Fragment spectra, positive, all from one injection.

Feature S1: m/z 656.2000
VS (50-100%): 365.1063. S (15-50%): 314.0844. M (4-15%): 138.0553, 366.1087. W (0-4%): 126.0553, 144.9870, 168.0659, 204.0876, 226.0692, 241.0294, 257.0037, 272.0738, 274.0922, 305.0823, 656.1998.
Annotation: [M+Na]+ of C23H39NO19: Glycan 3'-Sialyllactose, CC(=O)NC1C(O)CC(OC2C(O)C(CO)OC(OC3C(CO)OC(O)C(O)C3O)C2O)(C(=O)O)OC1C(O)C(O)CO, or an isomer much like it. Retention time: 18 s.
Chance of each structure for C23H39NO19 [M+Na]+: Glycan 3'-Sialyllactose, CC(=O)NC1C(O)CC(OC2C(O)C(CO)OC(OC3C(CO)OC(O)C(O)C3O)C2O)(C(=O)O)OC1C(O)C(O)CO 0.05 | CC(=O)NC1C(O)CC(OCC2OC(OC(C(O)CO)C(O)C(O)C=O)C(O)C(O)C2O)(C(=O)O)OC1C(O)C(O)CO 0.05 | CC(=O)NC1C(O)CC(OC2C(CO)OC(OC3C(CO)OC(O)C(O)C3O)C(O)C2O)(C(=O)O)OC1C(O)C(O)CO 0.04 | CC(=O)NC1C(O)CC(OC2C(O)C(CO)OC(OCC3OC(O)C(O)C(O)C3O)C2O)(C(=O)O)OC1C(O)C(O)CO 0.03 | none of these 0.83

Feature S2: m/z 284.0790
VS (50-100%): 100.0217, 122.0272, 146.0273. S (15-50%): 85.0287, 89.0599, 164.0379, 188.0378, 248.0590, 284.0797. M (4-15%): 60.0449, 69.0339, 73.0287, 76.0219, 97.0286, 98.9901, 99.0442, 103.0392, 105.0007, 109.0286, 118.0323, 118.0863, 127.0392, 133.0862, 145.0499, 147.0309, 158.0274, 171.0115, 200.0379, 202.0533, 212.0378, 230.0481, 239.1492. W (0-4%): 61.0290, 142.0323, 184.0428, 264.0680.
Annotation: Ion C9H18NO7S+, likely [M+H]+ of C9H17NO7S; structure open. Retention time: 19 s.
Chance of each structure for C9H17NO7S [M+H]+: O=C(O)C1CSC(C(O)C(O)C(O)C(O)CO)N1 0.16 | O=C(O)C(CS)NC1OC(CO)C(O)C(O)C1O 0.04 | O=CC(NC(CS)C(=O)O)C(O)C(O)C(O)CO 0.04 | none of these 0.76

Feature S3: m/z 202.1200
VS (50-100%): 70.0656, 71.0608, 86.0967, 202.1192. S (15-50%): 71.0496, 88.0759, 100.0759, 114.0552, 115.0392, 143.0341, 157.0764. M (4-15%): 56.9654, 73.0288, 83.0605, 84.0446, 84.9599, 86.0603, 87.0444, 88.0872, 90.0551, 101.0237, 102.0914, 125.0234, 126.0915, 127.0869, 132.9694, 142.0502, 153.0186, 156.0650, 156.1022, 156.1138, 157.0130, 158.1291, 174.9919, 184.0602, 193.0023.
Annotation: The ion is C8H16N3O3+. Retention time: 25 s.
Chance of each structure for C8H15N3O3 [M+H]+: 5-(3,3'-dimethylguanidino)-2-oxopentanoate, CN=C(NC)NCCCC(=O)C(=O)O 0.25 | 2-Oxo-5-(3,3-dimethylguanidine-1-yl)pentanoic acid, CN(C)C(N)=NCCCC(=O)C(=O)O 0.16 | none of these 0.59

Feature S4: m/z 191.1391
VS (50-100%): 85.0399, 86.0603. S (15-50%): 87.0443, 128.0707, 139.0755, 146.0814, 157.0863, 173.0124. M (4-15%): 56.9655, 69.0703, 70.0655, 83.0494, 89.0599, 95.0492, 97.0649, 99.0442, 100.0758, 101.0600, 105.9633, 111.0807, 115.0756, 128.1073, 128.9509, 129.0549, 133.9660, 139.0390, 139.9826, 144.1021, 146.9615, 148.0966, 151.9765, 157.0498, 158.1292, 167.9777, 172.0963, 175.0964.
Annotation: Ion C8H19N2O3+, likely [M+NH4]+ of C8H15NO3; structure open. Retention time: 28 s.

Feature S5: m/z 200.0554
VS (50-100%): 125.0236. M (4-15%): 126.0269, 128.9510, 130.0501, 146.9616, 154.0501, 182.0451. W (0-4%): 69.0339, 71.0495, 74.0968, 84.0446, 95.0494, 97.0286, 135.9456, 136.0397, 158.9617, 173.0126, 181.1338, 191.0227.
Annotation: Ion C8H10NO5+, likely [M+H]+ of C8H9NO5; structure open. Retention time: 32 s.
Chance of each structure for C8H9NO5 [M+H]+: 5-(Hydroxymethyl-2-furoyl)glycine, O=C(O)CNC(=O)c1ccc(CO)o1 0.28 | none of these 0.72

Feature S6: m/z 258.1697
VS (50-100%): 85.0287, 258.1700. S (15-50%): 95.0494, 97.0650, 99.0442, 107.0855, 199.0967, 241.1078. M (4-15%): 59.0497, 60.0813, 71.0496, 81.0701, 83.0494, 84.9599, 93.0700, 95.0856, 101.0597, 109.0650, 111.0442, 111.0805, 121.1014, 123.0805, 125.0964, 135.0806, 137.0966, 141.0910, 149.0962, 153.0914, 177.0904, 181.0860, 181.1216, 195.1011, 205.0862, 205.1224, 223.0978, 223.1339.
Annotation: acylcarnitine; CAR 6:1; C13H23NO4; [M+H]+. Double-bond position and branching are not determined. Retention time: 106 s.

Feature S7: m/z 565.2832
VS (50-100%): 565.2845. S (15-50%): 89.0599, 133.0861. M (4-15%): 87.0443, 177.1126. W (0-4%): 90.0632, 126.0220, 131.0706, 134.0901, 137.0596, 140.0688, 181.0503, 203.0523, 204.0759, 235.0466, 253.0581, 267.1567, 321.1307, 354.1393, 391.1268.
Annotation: Ion C24H46NaO13+, likely [M+Na]+ of C24H46O13; structure open. This ion alone may not settle the call. Retention time: 119 s.

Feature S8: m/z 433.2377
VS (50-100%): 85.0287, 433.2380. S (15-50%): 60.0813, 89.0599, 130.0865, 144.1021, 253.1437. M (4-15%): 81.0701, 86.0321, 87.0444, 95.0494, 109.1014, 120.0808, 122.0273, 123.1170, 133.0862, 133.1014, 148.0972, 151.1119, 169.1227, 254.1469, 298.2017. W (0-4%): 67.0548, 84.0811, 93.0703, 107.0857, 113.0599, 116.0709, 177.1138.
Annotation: Ion C20H37N2O6S+, likely [M+H]+ of C20H36N2O6S; structure open. Retention time: 128 s.
Chance of each structure for C20H36N2O6S [M+H]+: CCCCCC=CC(CC(=O)OC(CC(=O)[O-])C[N+](C)(C)C)SCC(N)C(=O)O (in silico) 0.14 | CCCCCC=CC(CC(=O)OC(CCC(=O)[O-])[N+](C)(C)C)SCC(N)C(=O)O (in silico) 0.03 | none of these 0.83

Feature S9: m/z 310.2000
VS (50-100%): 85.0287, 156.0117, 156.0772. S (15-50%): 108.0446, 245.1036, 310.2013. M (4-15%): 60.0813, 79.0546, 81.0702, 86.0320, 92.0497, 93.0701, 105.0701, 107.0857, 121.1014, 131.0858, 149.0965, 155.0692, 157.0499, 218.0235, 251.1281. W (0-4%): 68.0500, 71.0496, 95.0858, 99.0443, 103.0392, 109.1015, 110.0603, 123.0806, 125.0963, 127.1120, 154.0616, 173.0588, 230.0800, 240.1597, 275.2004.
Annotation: Fragments are those of a acylcarnitine. Mass fits CAR 10:3, C17H27NO4, as [M+H]+. Retention time: 152 s.

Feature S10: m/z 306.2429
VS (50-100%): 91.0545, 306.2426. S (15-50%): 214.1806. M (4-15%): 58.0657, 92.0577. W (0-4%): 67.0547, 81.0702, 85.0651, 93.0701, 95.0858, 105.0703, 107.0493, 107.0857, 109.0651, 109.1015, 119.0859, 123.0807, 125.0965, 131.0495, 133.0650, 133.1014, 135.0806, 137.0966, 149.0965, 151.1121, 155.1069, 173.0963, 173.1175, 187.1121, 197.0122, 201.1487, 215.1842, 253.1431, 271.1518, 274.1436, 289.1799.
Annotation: Ion C19H32NO2+, likely [M]+ of C19H32NO2; structure open. Retention time: 156 s.
Chance of each structure for C19H32NO2 [M]+: C[N+](C)(CCCCCCCCCC(=O)O)Cc1ccccc1 (in silico) 0.21 | none of these 0.79

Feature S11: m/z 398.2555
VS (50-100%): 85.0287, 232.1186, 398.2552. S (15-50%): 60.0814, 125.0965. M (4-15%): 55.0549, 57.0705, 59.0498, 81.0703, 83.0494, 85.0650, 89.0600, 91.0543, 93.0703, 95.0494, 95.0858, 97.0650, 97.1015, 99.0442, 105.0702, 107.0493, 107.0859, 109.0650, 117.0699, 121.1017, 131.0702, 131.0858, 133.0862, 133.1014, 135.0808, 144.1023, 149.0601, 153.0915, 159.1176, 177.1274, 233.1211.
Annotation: CAR 14:3;O2, C21H35NO6, [M+H]+; acylcarnitine by its class-specific fragments. The places of the oxygens and of any double bond are not determined. Retention time: 158 s.

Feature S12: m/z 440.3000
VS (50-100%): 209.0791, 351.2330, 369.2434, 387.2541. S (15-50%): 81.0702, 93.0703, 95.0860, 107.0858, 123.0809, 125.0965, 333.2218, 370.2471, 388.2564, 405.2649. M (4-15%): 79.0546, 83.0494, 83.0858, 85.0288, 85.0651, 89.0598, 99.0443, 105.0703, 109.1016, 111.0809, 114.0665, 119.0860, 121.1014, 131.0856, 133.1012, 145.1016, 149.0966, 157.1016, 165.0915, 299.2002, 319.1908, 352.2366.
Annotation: The ion is C24H42NO6+. Retention time: 165 s.

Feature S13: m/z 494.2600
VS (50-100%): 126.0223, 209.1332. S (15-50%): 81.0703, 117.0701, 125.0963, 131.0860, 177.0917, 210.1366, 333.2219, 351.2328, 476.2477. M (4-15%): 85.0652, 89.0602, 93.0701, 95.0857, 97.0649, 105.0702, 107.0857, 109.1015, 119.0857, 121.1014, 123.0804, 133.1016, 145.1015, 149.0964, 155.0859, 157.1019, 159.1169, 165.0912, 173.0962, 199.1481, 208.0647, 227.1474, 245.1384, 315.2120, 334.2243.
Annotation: Tentative composition C26H40NO6S+. Retention time: 166 s.

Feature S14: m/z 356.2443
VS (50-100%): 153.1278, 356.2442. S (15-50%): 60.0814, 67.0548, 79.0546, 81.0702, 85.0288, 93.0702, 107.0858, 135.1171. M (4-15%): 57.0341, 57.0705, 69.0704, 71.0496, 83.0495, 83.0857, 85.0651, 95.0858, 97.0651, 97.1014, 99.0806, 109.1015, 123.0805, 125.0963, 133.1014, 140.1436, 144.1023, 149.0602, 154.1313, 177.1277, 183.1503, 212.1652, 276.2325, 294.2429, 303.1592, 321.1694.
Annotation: Ion C19H34NO5+, likely [M+H]+ of C19H33NO5; structure open. Retention time: 166 s.

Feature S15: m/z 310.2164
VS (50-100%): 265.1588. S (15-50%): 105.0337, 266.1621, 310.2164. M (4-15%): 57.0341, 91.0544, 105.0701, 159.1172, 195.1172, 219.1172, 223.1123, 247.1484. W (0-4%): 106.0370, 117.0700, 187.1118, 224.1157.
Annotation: The ion is C21H28NO+. Retention time: 178 s.

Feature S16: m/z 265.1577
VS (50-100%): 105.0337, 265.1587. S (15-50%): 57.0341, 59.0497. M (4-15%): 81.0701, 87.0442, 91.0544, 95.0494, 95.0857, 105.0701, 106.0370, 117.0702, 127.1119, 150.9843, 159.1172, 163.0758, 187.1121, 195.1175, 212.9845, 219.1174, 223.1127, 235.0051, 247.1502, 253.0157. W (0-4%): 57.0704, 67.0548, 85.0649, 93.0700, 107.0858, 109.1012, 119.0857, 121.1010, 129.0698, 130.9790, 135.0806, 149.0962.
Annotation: The ion is C19H21O+. Retention time: 179 s.
Chance of each structure for C19H20O [M+H]+: 4,4-diphenylhept-6-en-3-one, C=CCC(C(=O)CC)(c1ccccc1)c1ccccc1 0.35 | 2-ethyl-1,2-diphenylpent-4-en-1-one, C=CCC(CC)(C(=O)c1ccccc1)c1ccccc1 0.06 | CCC(=O)C(=C(CC)c1ccccc1)c1ccccc1 (in silico) 0.03 | none of these 0.56

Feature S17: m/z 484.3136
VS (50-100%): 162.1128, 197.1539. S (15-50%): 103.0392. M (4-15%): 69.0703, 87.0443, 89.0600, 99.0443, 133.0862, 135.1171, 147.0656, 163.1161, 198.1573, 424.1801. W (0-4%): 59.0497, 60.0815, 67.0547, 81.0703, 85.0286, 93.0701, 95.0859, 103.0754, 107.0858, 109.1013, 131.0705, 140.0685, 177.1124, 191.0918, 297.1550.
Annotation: The ion is C22H46NO10+. Retention time: 194 s.

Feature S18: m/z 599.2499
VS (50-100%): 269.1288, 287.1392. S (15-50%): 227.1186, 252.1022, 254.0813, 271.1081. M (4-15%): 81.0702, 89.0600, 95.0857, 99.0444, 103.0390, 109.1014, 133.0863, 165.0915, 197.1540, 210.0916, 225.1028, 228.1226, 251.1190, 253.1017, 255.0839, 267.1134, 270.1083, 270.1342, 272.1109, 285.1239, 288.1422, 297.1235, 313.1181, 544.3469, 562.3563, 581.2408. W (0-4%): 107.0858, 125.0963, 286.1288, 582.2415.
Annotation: Ion C33H35N4O7+, likely [M+H]+ of C33H34N4O7; structure open. Retention time: 195 s.
Chance of each structure for C33H34N4O7 [M+H]+: C=CC1=C(C)C(=Cc2[nH]c(C(=O)c3[nH]c(C=C4NC(=O)C(C)=C4C=C)c(C)c3CCC(=O)O)c(CCC(=O)O)c2C)NC1=O 0.45 | none of these 0.55

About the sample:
Species: Homo sapiens
MS platform: Q Exactive
Study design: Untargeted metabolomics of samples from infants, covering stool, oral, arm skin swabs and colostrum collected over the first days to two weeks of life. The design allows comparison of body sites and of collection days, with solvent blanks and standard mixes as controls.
Extract: ethanol-water (9:1)
Method: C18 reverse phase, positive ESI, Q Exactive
Material: feces
Time: day 4
